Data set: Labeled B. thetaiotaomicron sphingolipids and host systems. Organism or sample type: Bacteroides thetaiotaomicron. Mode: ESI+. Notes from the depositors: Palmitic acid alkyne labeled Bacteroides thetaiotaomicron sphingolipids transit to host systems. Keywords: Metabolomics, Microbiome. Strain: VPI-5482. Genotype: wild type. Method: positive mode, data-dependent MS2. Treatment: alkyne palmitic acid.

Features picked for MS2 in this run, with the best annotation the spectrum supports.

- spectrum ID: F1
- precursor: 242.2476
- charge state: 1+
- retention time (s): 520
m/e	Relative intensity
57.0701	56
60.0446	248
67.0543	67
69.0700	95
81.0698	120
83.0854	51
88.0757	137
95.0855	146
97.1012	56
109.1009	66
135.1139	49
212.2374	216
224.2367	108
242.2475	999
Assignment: Composition C15H32NO+; not identified further.
Annotated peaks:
57.0701: C4H9+
60.0446: C2H6NO+
67.0543: C5H7+
69.0700: C5H9+
81.0698: C6H9+
83.0854: C6H11+
88.0757: C4H10NO+
95.0855: C7H11+
97.1012: C7H13+
109.1009: C8H13+
212.2374: C14H30N+
224.2367: C15H30N+
242.2475: C15H32NO+ (precursor)

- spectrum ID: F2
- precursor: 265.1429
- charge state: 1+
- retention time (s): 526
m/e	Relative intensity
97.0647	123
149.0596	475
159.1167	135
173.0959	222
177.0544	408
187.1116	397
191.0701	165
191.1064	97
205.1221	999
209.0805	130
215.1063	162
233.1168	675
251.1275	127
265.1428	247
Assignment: Composition C15H21O4+; not identified further.
Annotated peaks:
97.0647: C6H9O+
149.0596: C9H9O2+
159.1167: C12H15+
173.0959: C12H13O+
177.0544: C10H9O3+
187.1116: C13H15O+
191.0701: C11H11O3+
191.1064: C12H15O2+
205.1221: C13H17O2+
209.0805: C11H13O4+
215.1063: C14H15O2+
233.1168: C14H17O3+
251.1275: C14H19O4+
265.1428: C15H21O4+ (precursor)

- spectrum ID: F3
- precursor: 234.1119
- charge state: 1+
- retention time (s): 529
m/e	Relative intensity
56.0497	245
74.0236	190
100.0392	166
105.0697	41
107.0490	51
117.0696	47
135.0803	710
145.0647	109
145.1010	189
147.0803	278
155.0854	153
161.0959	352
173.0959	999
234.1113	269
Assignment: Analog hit: Metaxalone | Cc1cc(C)cc(OCC2CNC(=O)O2)c1 | [M+H]+ | delta +12.0000 | +C. 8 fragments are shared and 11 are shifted. Ion C13H16NO3+, neutral C13H15NO3. The scaffold is a hypothesis.
Annotated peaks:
56.0497: C3H6N+
74.0236: C2H4NO2+
100.0392: C4H6NO2+
105.0697: C8H9+
107.0490: C7H7O+
117.0696: C9H9+
135.0803: C9H11O+
145.0647: C10H9O+
145.1010: C11H13+
147.0803: C10H11O+
155.0854: C12H11+
161.0959: C11H13O+
173.0959: C12H13O+
234.1113: C13H16NO3+ (precursor)

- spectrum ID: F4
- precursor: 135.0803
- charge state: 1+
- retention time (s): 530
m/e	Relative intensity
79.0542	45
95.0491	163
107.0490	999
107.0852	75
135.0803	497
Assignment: Composition C9H11O+; not identified further. May be an in-source fragment of F3.
Annotated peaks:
79.0542: C6H7+
95.0491: C6H7O+
107.0490: C7H7O+
107.0852: C8H11+
135.0803: C9H11O+ (precursor)

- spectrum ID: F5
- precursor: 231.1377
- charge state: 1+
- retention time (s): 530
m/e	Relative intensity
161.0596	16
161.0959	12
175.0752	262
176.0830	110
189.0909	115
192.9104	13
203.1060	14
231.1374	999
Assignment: Composition C15H19O2+; not identified further.
Annotated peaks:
161.0596: C10H9O2+
161.0959: C11H13O+
175.0752: C11H11O2+
176.0830: C11H12O2+•
189.0909: C12H13O2+
203.1060: C13H15O2+
231.1374: C15H19O2+ (precursor)

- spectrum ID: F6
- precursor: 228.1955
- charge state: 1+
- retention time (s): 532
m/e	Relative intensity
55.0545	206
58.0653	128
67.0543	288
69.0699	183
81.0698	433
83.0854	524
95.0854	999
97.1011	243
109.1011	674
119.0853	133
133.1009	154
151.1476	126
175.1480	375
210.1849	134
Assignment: Composition C13H26NO2+; not identified further.
Annotated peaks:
55.0545: C4H7+
58.0653: C3H8N+
67.0543: C5H7+
69.0699: C5H9+
81.0698: C6H9+
83.0854: C6H11+
95.0854: C7H11+
97.1011: C7H13+
109.1011: C8H13+
119.0853: C9H11+
133.1009: C10H13+
151.1476: C11H19+
175.1480: C13H19+
210.1849: C13H24NO+

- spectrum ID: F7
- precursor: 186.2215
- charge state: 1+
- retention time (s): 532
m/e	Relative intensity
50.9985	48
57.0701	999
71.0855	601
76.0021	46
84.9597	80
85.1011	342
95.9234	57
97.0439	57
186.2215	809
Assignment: Composition C12H28N+; not identified further. Class: Organonitrogen compounds.
Annotated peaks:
57.0701: C4H9+
71.0855: C5H11+
85.1011: C6H13+
186.2215: C12H28N+ (precursor)

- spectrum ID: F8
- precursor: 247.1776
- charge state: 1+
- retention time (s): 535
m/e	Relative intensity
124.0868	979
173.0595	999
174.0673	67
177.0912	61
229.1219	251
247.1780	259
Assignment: No confident match or formula.
